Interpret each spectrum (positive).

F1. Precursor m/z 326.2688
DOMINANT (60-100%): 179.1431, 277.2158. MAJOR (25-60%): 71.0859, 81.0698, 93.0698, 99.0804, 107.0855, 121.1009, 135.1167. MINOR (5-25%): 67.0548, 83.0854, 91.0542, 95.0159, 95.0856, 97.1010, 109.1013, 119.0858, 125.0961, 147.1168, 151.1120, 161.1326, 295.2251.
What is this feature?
Ion formula C19H36NO3+; adduct and structure open. Confidence 1.00. Elutes at 6.5 min.
Peak assignments: 277.2158: C18H29O2+; 179.1431: C12H19O+; 161.1326: C12H17+; 151.1120: C10H15O+; 147.1168: C11H15+; 135.1167: C10H15+; 125.0961: C8H13O+; 121.1009: C9H13+; 119.0858: C9H11+; 109.1013: C8H13+; 107.0855: C8H11+; 99.0804: C6H11O+; 97.1010: C7H13+; 95.0856: C7H11+; 93.0698: C7H9+; 91.0542: C7H7+; 83.0854: C6H11+; 81.0698: C6H9+; 71.0859: C5H11+; 67.0548: C5H7+

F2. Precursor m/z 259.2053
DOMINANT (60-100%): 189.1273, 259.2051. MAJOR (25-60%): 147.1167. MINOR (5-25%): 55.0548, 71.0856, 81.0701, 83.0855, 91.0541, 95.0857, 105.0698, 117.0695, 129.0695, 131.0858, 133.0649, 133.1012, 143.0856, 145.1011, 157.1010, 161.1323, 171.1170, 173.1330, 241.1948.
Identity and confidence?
Ion formula C18H27O+; adduct and structure open. Class: Fatty Acyls. Confidence 1.00. Elutes at 6.5 min.
Peak assignments: 259.2051: C18H27O+ (precursor); 241.1948: C18H25+; 189.1273: C13H17O+; 173.1330: C13H17+; 171.1170: C13H15+; 161.1323: C12H17+; 157.1010: C12H13+; 147.1167: C11H15+; 145.1011: C11H13+; 143.0856: C11H11+; 133.1012: C10H13+; 133.0649: C9H9O+; 131.0858: C10H11+; 129.0695: C10H9+; 117.0695: C9H9+; 105.0698: C8H9+; 95.0857: C7H11+; 91.0541: C7H7+; 83.0855: C6H11+; 81.0701: C6H9+; 71.0856: C5H11+; 55.0548: C4H7+

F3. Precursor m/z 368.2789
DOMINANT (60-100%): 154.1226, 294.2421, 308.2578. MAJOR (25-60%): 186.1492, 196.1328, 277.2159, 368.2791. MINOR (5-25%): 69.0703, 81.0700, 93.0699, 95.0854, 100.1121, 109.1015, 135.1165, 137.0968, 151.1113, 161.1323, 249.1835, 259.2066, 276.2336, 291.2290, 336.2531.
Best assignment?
Ion formula C21H38NO4+; adduct and structure open. Confidence 0.98. Elutes at 6.5 min.
Peak assignments: 368.2791: C21H38NO4+ (precursor); 336.2531: C20H34NO3+; 308.2578: C19H34NO2+; 294.2421: C18H32NO2+; 277.2159: C18H29O2+; 259.2066: C18H27O+; 196.1328: C11H18NO2+; 186.1492: C10H20NO2+; 161.1323: C12H17+; 154.1226: C9H16NO+; 151.1113: C10H15O+; 137.0968: C9H13O+; 135.1165: C10H15+; 109.1015: C8H13+; 100.1121: C6H14N+; 95.0854: C7H11+; 93.0699: C7H9+; 81.0700: C6H9+; 69.0703: C5H9+

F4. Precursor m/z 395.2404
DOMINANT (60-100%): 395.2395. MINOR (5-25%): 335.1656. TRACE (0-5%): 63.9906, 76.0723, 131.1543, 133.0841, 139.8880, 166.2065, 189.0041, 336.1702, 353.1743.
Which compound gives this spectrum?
No confident match or formula. Elutes at 6.5 min.

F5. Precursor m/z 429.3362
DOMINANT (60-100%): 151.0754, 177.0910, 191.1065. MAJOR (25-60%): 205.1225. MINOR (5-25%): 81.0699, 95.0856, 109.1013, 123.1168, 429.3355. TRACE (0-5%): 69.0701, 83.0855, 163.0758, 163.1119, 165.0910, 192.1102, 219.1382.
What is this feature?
Ion formula C28H45O3+; adduct and structure open. Class: Prenol lipids. Confidence 0.99. Elutes at 6.7 min.
Peak assignments: 429.3355: C28H45O3+ (precursor); 219.1382: C14H19O2+; 205.1225: C13H17O2+; 191.1065: C12H15O2+; 177.0910: C11H13O2+; 165.0910: C10H13O2+; 151.0754: C9H11O2+; 123.1168: C9H15+; 109.1013: C8H13+; 95.0856: C7H11+; 81.0699: C6H9+; 69.0701: C5H9+

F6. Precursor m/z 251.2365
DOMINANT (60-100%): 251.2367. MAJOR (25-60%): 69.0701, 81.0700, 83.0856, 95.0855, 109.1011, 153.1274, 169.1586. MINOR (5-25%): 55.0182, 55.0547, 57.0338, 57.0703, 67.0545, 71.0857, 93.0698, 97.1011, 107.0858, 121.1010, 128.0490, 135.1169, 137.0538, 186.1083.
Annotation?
Ion C17H31O+, likely [M+H]+ of C17H30O; structure open. Class: Organooxygen compounds. Confidence 0.83. Elutes at 6.8 min.
Structure candidates for C17H30O [M+H]+, most likely first: CCCCCCCCC(=O)C=CC1CCCCC1 (in silico): 0.11; none of these: 0.89
Peak assignments: 251.2367: C17H31O+ (precursor); 169.1586: C11H21O+; 153.1274: C10H17O+; 135.1169: C10H15+; 121.1010: C9H13+; 109.1011: C8H13+; 107.0858: C8H11+; 97.1011: C7H13+; 95.0855: C7H11+; 93.0698: C7H9+; 83.0856: C6H11+; 81.0700: C6H9+; 71.0857: C5H11+; 69.0701: C5H9+; 67.0545: C5H7+; 57.0703: C4H9+; 57.0338: C3H5O+; 55.0547: C4H7+; 55.0182: C3H3O+

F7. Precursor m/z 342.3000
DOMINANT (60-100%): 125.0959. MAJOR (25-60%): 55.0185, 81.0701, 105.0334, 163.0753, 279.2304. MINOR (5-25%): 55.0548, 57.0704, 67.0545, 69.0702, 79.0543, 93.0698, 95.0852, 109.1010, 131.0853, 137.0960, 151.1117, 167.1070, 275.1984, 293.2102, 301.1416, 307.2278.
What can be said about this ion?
Ion formula C20H40NO3+; adduct and structure open. Confidence 0.93. Elutes at 6.8 min.
Peak assignments: 167.1070: C10H15O2+; 151.1117: C10H15O+; 137.0960: C9H13O+; 131.0853: C10H11+; 125.0959: C8H13O+; 109.1010: C8H13+; 105.0334: C7H5O+; 95.0852: C7H11+; 93.0698: C7H9+; 81.0701: C6H9+; 79.0543: C6H7+; 69.0702: C5H9+; 67.0545: C5H7+; 57.0704: C4H9+; 55.0548: C4H7+; 55.0185: C3H3O+

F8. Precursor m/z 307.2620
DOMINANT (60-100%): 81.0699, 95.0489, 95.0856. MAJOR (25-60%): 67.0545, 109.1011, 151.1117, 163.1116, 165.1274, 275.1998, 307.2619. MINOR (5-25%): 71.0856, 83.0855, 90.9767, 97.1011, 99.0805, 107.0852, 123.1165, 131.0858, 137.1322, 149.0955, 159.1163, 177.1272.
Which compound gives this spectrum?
Ion formula C20H35O2+; adduct and structure open. Confidence 1.00. Elutes at 6.9 min.
Peak assignments: 307.2619: C20H35O2+ (precursor); 177.1272: C12H17O+; 165.1274: C11H17O+; 163.1116: C11H15O+; 159.1163: C12H15+; 151.1117: C10H15O+; 149.0955: C10H13O+; 137.1322: C10H17+; 131.0858: C10H11+; 123.1165: C9H15+; 109.1011: C8H13+; 107.0852: C8H11+; 99.0805: C6H11O+; 97.1011: C7H13+; 95.0856: C7H11+; 95.0489: C6H7O+; 83.0855: C6H11+; 81.0699: C6H9+; 71.0856: C5H11+; 67.0545: C5H7+

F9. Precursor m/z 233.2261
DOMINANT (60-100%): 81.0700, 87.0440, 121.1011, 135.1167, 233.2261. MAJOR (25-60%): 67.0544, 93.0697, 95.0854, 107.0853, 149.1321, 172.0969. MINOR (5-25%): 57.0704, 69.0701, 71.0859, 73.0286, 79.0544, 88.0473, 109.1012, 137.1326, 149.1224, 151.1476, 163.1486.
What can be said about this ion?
Ion formula C17H29+; adduct and structure open. Confidence 1.00. Elutes at 6.9 min.
Structure candidates for C17H30O [M+H-H2O]+, most likely first: heptadeca-7,9,12-trien-6-ol, CCCCC=CCC=CC=CC(O)CCCCC: 0.11; C=CCCCCCC(O)C=CC=CCCCCC (in silico): 0.04; none of these: 0.85
Peak assignments: 233.2261: C17H29+ (precursor); 163.1486: C12H19+; 151.1476: C11H19+; 149.1321: C11H17+; 137.1326: C10H17+; 135.1167: C10H15+; 121.1011: C9H13+; 109.1012: C8H13+; 107.0853: C8H11+; 95.0854: C7H11+; 93.0697: C7H9+; 81.0700: C6H9+; 79.0544: C6H7+; 71.0859: C5H11+; 69.0701: C5H9+; 67.0544: C5H7+; 57.0704: C4H9+

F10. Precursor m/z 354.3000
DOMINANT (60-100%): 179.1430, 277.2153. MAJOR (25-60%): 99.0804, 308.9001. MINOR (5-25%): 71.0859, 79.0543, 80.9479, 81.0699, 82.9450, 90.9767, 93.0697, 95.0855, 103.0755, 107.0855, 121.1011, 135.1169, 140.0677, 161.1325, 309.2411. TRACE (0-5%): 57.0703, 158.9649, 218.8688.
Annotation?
Ion formula C21H40NO3+; adduct and structure open. Confidence 0.91. Elutes at 7.4 min.
Peak assignments: 309.2411: C19H33O3+; 277.2153: C18H29O2+; 179.1430: C12H19O+; 161.1325: C12H17+; 135.1169: C10H15+; 121.1011: C9H13+; 107.0855: C8H11+; 103.0755: C5H11O2+; 99.0804: C6H11O+; 95.0855: C7H11+; 93.0697: C7H9+; 81.0699: C6H9+; 79.0543: C6H7+; 71.0859: C5H11+; 57.0703: C4H9+

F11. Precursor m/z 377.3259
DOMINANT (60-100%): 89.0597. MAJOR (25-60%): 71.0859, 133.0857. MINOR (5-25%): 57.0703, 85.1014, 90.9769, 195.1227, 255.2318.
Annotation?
Ion formula C21H45O5+; adduct and structure open. Class: Organooxygen compounds. Confidence 1.00. Elutes at 7.4 min.
Peak assignments: 195.1227: C8H19O5+; 85.1014: C6H13+; 71.0859: C5H11+; 57.0703: C4H9+

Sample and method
Organism or sample type: Mus musculus
MS platform: Q Exactive
Preparation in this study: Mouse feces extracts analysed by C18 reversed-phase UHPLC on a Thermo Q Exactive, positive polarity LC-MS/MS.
Material: feces
Medium: high-fat diet
Project: SEED - Fpr1
